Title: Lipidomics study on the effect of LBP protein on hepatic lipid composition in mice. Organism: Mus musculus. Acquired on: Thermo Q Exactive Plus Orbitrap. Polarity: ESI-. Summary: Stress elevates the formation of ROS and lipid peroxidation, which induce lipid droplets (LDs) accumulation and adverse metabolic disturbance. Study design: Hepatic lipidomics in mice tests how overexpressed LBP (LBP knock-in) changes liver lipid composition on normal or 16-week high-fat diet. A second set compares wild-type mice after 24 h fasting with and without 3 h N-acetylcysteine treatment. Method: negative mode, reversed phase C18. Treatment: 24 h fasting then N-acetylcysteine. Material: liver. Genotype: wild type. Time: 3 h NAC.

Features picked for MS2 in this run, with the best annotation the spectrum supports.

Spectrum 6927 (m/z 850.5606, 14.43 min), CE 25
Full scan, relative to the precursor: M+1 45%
88.930, int 11
111.941, int 12
255.234, int 61 = C16H31O2-
283.243, int 36 = C21H31-
327.234, int 100 = C22H31O2-
348.688, int 12
352.850, int 14
480.308, int 24 = C23H47NO7P-
790.540, int 74 = C45H77NO8P- (loss of C2H4O2)
805.123, int 11
Call: Lipid: PC 16:0_22:6 (C46H80NO8P, [M+HCOO]-).

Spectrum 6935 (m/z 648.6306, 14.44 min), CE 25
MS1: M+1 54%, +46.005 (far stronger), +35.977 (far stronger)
237.222, int 12 = C16H29O-
263.238, int 11 = C18H31O-
349.347, int 9 = C24H45O-
366.374, int 11 = C24H48NO-
367.358, int 7 = C24H47O2-
392.390, int 40 = C26H50NO-
408.385, int 7 = C26H50NO2-
616.605, int 7
618.620, int 12
648.630, int 100 = precursor
Call: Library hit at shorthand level: Cer 42:1;O2 | C42H83NO3 | [M-H]-.

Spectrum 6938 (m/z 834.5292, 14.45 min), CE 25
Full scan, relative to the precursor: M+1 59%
115.920, int 46
152.995, int 44 = C3H6O5P-
158.975, int 26
283.264, int 100 = C18H35O2-
301.234, int 34
303.234, int 23
419.258, int 66 = C28H35O3-
437.267, int 24 = C21H42O7P-
747.496, int 71 = C43H72O8P- (loss of C3H5NO2)
834.528, int 24 = precursor
Call: Ion C46H77NO10P-, likely [M-H]- of C46H78NO10P; structure open. Class: Glycerophospholipids. Confidence 0.96.

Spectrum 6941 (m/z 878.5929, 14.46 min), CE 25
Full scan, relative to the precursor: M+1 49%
143.181, int 14 = C10H23-
283.265, int 53
327.233, int 100 = C22H31O2-
508.344, int 18 = C32H46NO4-
584.121, int 16
641.463, int 16
700.556, int 20 = C44H77O4P-•
818.567, int 79
Call: Fragments are those of a phosphatidylcholine. Mass fits PC 18:0_22:6, C48H84NO8P, as [M+HCOO]-.

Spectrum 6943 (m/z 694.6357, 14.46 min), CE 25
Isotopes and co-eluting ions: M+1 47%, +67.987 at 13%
237.222, int 4 = C16H29O-
263.238, int 4
349.348, int 3
366.374, int 4
367.359, int 2
392.389, int 13 = C26H50NO-
408.384, int 2
616.600, int 4
618.619, int 6 = C41H80NO2- (loss of C2H4O3)
648.631, int 100 = C42H82NO3- (loss of CH2O2)
Call: Composition C43H84NO5-; not identified further. Class: Sphingolipids. Confidence 1.00.

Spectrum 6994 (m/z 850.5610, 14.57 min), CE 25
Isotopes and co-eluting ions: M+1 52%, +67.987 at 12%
168.061, int 15
174.805, int 16
255.234, int 65 = C16H31O2-
283.244, int 46 = C21H31-
301.230, int 44
303.231, int 18
327.233, int 100 = C22H31O2-
355.689, int 17
546.240, int 17
790.536, int 93
Call: phosphatidylcholine; PC 16:0_22:6; C46H80NO8P; [M+HCOO]-.

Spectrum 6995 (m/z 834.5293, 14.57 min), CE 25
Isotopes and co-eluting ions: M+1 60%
152.995, int 25 = C3H6O5P-
283.265, int 100
301.204, int 31 = C19H27NO2-•
301.245, int 16
303.233, int 21 = C20H31O2-
327.234, int 24
419.260, int 65 = C28H35O3-
437.267, int 25 = C21H42O7P-
747.494, int 54 = C43H72O8P- (loss of C3H5NO2)
834.524, int 21 = precursor
Call: phosphatidylserine; PS 18:0_22:6; C46H78NO10P; [M-H]-.

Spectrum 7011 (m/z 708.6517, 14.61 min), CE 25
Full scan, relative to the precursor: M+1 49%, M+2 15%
130.823, int 4
158.133, int 4
237.221, int 6
301.209, int 18
406.405, int 11 = C27H52NO-
662.646, int 100 = C43H84NO3- (loss of CH2O2)
Call: Composition C44H86NO5-; not identified further. Class: Sphingolipids. Confidence 0.99.

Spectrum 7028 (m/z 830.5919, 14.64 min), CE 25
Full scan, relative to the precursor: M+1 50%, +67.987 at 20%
254.181, int 14
279.233, int 100 = C18H31O2-
283.264, int 30 = C18H35O2-
432.373, int 14
770.569, int 73 = C43H81NO8P- (loss of C2H4O2)
Call: phosphatidylcholine; PC 18:0_18:2; C44H84NO8P; [M+HCOO]-. Double-bond positions are not determined.

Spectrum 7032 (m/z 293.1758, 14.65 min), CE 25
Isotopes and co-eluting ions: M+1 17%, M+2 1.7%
193.159, int 15 = C13H21O- (loss of C4H4O3)
208.065, int 3
220.147, int 17 = C14H20O2-•
221.154, int 74 = C14H21O2- (loss of C3H4O2)
221.180, int 2
235.133, int 2
236.078, int 3
236.105, int 100 = C13H16O4-•
249.186, int 8 = C16H25O2- (loss of CO2)
293.176, int 46 = precursor
Call: Composition C17H25O4-; not identified further. Confidence 1.00.

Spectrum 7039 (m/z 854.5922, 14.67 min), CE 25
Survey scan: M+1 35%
211.050, int 13
283.263, int 34 = C18H35O2-
301.207, int 31
301.247, int 26
303.234, int 100
368.246, int 15
597.601, int 18
794.567, int 68
Call: Fragments are those of a phosphatidylcholine. Mass fits PC 18:0_20:4, C46H84NO8P, as [M+HCOO]-.

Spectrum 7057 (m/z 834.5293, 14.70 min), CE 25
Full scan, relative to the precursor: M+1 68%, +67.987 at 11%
78.958, int 12 = O3P-
152.995, int 36 = C3H6O5P-
283.264, int 100 = C18H35O2-
303.233, int 16 = C20H31O2-
327.233, int 22 = C22H31O2-
419.254, int 45
437.268, int 28 = C21H42O7P-
747.494, int 55
766.547, int 10
834.533, int 25 = precursor
Call: Fragments are those of a phosphatidylserine. Mass fits PS 18:0_22:6, C46H78NO10P, as [M-H]-.

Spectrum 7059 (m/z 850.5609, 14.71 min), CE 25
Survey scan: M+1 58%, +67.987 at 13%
243.023, int 13
255.233, int 62 = C16H31O2-
259.766, int 13
283.242, int 26
301.212, int 72
327.233, int 100 = C22H31O2-
480.307, int 16
790.543, int 92
Call: phosphatidylcholine; PC 16:0_22:6; C46H80NO8P; [M+HCOO]-.

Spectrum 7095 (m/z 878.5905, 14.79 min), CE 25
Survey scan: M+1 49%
168.043, int 29 = C4H11NO4P-
214.220, int 23
231.288, int 21
283.266, int 38
327.233, int 84 = C22H31O2-
526.049, int 22
680.527, int 26 = C43H70NO5- (loss of C6H15O5P)
700.563, int 27 = C40H79NO6P- (loss of C9H6O4)
818.565, int 100
Call: Lipid: PC 18:0_22:6 (C48H84NO8P, [M+HCOO]-).

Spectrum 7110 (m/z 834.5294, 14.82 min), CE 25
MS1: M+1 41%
78.958, int 14
99.119, int 11 = C7H15-
144.157, int 11
152.995, int 54 = C3H6O5P-
283.264, int 100 = C18H35O2-
327.235, int 11
419.256, int 66 = C21H40O6P-
437.267, int 27 = C21H42O7P-
747.503, int 63
834.530, int 16 = precursor
Call: Ion C46H77NO10P-, likely [M-H]- of C46H78NO10P; structure open. Confidence 1.00.

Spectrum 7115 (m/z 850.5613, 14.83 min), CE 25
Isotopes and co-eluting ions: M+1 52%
168.059, int 16
223.230, int 16
255.233, int 55 = C16H31O2-
283.242, int 36 = C21H31-
327.232, int 85 = C22H31O2-
790.543, int 100
Call: Head-group and chain ions give phosphatidylcholine: PC 16:0_22:6, C46H80NO8P, [M+HCOO]-.

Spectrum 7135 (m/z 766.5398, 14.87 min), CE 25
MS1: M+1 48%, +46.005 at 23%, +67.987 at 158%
110.937, int 7
144.894, int 9
159.980, int 6 = C4H3NO4P-
283.265, int 33
301.225, int 30
303.233, int 100 = C20H31O2-
350.218, int 7
480.314, int 9
667.160, int 7
766.539, int 30 = precursor
Call: Ion C43H77NO8P-, likely [M-H]- of C43H78NO8P; structure open. Confidence 0.97.

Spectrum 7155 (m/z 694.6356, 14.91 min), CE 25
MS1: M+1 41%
301.206, int 50
301.247, int 31
383.881, int 14
648.630, int 100 = C42H82NO3- (loss of CH2O2)
Call: Composition C43H84NO5-; not identified further. Class: Sphingolipids. Confidence 0.94.

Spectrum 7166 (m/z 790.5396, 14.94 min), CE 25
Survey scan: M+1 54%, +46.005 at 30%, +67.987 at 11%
115.130, int 14
133.897, int 10
136.062, int 12 = C4H10NO4-
283.269, int 72
301.209, int 29
301.245, int 22
327.233, int 100 = C22H31O2-
480.309, int 28 = C23H47NO7P-
790.539, int 48 = precursor
Call: Ion C45H77NO8P-, likely [M-H]- of C45H78NO8P; structure open. Class: Glycerophospholipids. Confidence 0.94.

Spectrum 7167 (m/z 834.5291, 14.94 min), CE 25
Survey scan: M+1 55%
78.958, int 16 = O3P-
110.936, int 16
152.995, int 51 = C3H6O5P-
283.264, int 100 = C18H35O2-
303.232, int 20 = C20H31O2-
327.233, int 27 = C22H31O2-
419.256, int 70 = C21H40O6P-
437.267, int 31 = C21H42O7P-
747.499, int 86
834.525, int 22 = precursor
Call: PS 18:0_22:6, C46H78NO10P, [M-H]-; phosphatidylserine by its class-specific fragments.

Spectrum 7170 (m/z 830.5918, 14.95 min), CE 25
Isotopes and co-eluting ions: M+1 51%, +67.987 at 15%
76.025, int 15
110.904, int 16
126.999, int 14
200.041, int 16
279.233, int 100 = C18H31O2-
283.263, int 28 = C18H35O2-
301.219, int 61
768.743, int 17
770.567, int 72
Call: PC 18:0_18:2, C44H84NO8P, [M+HCOO]-; phosphatidylcholine by its class-specific fragments.

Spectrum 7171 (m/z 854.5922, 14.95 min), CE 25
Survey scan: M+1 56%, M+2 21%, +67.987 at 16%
110.939, int 18
167.068, int 14
196.879, int 14
283.264, int 31 = C18H35O2-
301.214, int 58
303.233, int 100 = C20H31O2-
435.668, int 17
718.527, int 19
794.568, int 72 = C45H81NO8P- (loss of C2H4O2)
798.374, int 14
Call: PC 18:0_20:4, C46H84NO8P, [M+HCOO]-; phosphatidylcholine by its class-specific fragments.

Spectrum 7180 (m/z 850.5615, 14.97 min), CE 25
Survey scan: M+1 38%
255.232, int 57
267.746, int 20
283.243, int 30 = C21H31-
301.209, int 54
327.232, int 94 = C22H31O2-
480.311, int 24 = C30H42NO4-
790.541, int 100
Call: [M+HCOO]- of PC 16:0_22:6, C46H80NO8P (rule-based lipid annotation).

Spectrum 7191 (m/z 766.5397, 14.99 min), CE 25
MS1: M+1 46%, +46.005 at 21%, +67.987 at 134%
77.970, int 8
144.909, int 11
215.759, int 11
283.264, int 27 = C18H35O2-
301.199, int 17
301.240, int 20 = C20H31NO-•
303.232, int 100 = C20H31O2-
424.318, int 9
446.111, int 9
766.541, int 28 = precursor
Call: Ion C43H77NO8P-, likely [M-H]- of C43H78NO8P; structure open. Confidence 0.94.

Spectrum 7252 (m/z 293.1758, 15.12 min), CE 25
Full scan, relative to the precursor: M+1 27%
85.096, int 2
88.897, int 2
193.160, int 11 = C13H21O- (loss of C4H4O3)
220.146, int 16 = C14H20O2-•
221.154, int 69 = C14H21O2- (loss of C3H4O2)
236.078, int 3
236.105, int 100 = C13H16O4-•
236.133, int 3
249.185, int 5 = C16H25O2- (loss of CO2)
293.177, int 40 = precursor
Call: Composition C17H25O4-; not identified further. Confidence 1.00.

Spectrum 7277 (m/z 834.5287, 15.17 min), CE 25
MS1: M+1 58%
78.958, int 17 = O3P-
152.996, int 37 = C3H6O5P-
231.750, int 22
283.265, int 100
301.212, int 20
327.231, int 25 = C15H36O5P-
336.253, int 16 = C20H34NO3-
419.258, int 56 = C28H35O3-
747.496, int 64 = C43H72O8P- (loss of C3H5NO2)
834.517, int 24
Call: [M-H]- of PS 18:0_22:6, C46H78NO10P (rule-based lipid annotation).

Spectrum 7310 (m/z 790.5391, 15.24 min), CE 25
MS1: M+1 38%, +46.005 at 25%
97.936, int 13
283.265, int 52 = C18H35O2-
301.216, int 21
327.234, int 100 = C22H31O2-
387.799, int 13
413.741, int 15
480.313, int 16
623.794, int 14
790.537, int 41 = precursor
Call: Ion C45H77NO8P-, likely [M-H]- of C45H78NO8P; structure open. Class: Glycerophospholipids. Confidence 0.94.

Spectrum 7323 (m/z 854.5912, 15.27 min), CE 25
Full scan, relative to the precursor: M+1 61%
106.952, int 20
126.158, int 25
194.915, int 20
283.265, int 44 = C18H35O2-
303.233, int 100 = C20H31O2-
700.471, int 22
794.569, int 67 = C45H81NO8P- (loss of C2H4O2)
809.452, int 23
830.596, int 21
Call: Head-group and chain ions give phosphatidylcholine: PC 18:0_20:4, C46H84NO8P, [M+HCOO]-.

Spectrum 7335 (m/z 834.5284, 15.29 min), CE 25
101.987, int 17
152.995, int 38 = C3H6O5P-
283.265, int 100 = C18H35O2-
301.204, int 25 = C19H27NO2-•
301.243, int 27
327.233, int 32 = C22H31O2-
417.439, int 17
419.256, int 55 = C21H40O6P-
437.267, int 17 = C21H42O7P-
747.495, int 49 = C43H72O8P- (loss of C3H5NO2)
Call: [M-H]- of PS 18:0_22:6, C46H78NO10P (rule-based lipid annotation).

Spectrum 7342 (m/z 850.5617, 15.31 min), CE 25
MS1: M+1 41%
110.942, int 22
148.813, int 25
168.048, int 22
178.971, int 25
255.233, int 82 = C16H31O2-
283.244, int 38 = C21H31-
301.219, int 35
327.233, int 100 = C22H31O2-
369.359, int 27
790.538, int 99 = C45H77NO8P- (loss of C2H4O2)
Call: Fragments are those of a phosphatidylcholine. Mass fits PC 16:0_22:6, C46H80NO8P, as [M+HCOO]-.

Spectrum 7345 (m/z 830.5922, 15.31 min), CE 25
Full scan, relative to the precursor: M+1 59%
76.022, int 20
82.012, int 20
279.232, int 100 = C18H31O2-
283.263, int 39 = C18H35O2-
301.233, int 46
706.092, int 26
770.569, int 68 = C43H81NO8P- (loss of C2H4O2)
Call: [M+HCOO]- of PC 18:0_18:2, C44H84NO8P (rule-based lipid annotation). Possibly an in-source product of 7323.

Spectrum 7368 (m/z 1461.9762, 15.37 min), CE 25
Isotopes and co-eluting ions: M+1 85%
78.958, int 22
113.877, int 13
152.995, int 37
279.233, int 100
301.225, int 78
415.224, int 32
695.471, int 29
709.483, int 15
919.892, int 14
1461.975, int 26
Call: Unassigned.

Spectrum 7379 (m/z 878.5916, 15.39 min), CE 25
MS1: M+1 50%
166.828, int 28
283.267, int 64
301.216, int 78
327.232, int 100 = C22H31O2-
456.308, int 28 = C21H47NO7P-
459.259, int 25
700.554, int 36 = C44H77O4P-•
742.609, int 74 = C47H82O6-•
818.572, int 95 = C47H81NO8P- (loss of C2H4O2)
Call: Ion C49H85NO10P-, likely [M+HCOO]- of C48H84NO8P; structure open. Class: Glycerophospholipids. Confidence 0.94.

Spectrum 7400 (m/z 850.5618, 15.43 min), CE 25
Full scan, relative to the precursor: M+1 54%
156.877, int 18
168.040, int 19
255.232, int 44
283.245, int 31
301.215, int 52
327.232, int 88
480.302, int 20
790.540, int 100 = C45H77NO8P- (loss of C2H4O2)
Call: Fragments are those of a phosphatidylcholine. Mass fits PC 16:0_22:6, C46H80NO8P, as [M+HCOO]-.

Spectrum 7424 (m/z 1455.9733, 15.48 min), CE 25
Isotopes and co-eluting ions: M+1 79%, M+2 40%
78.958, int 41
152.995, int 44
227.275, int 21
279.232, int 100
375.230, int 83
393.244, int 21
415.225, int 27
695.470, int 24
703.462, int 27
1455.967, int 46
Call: Unassigned.

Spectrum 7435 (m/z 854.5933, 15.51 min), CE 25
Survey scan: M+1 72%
110.934, int 19
283.265, int 25 = C18H35O2-
303.234, int 100
794.568, int 64 = C45H81NO8P- (loss of C2H4O2)
Call: Lipid PC 38:4 (C46H84NO8P, [M+HCOO]-); chains and positions are not fixed. Confidence 0.95.

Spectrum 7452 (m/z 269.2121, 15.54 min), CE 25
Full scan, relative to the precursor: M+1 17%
181.205, int 4
183.092, int 3
225.222, int 7 = C15H29O- (loss of CO2)
227.097, int 3
251.201, int 4 = C16H27O2- (loss of H2O)
269.212, int 100 = precursor
Call: Composition C16H29O3-; not identified further. Confidence 0.93.

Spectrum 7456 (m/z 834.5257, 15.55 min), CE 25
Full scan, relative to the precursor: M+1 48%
152.995, int 48
205.764, int 15
283.265, int 100 = C18H35O2-
301.237, int 35
327.232, int 29 = C22H31O2-
419.254, int 77
437.269, int 36 = C28H37O4-
747.497, int 88 = C43H72O8P- (loss of C3H5NO2)
834.528, int 25 = precursor
Call: Ion C46H77NO10P-, likely [M-H]- of C46H78NO10P; structure open. Class: Glycerophospholipids. Confidence 0.98.
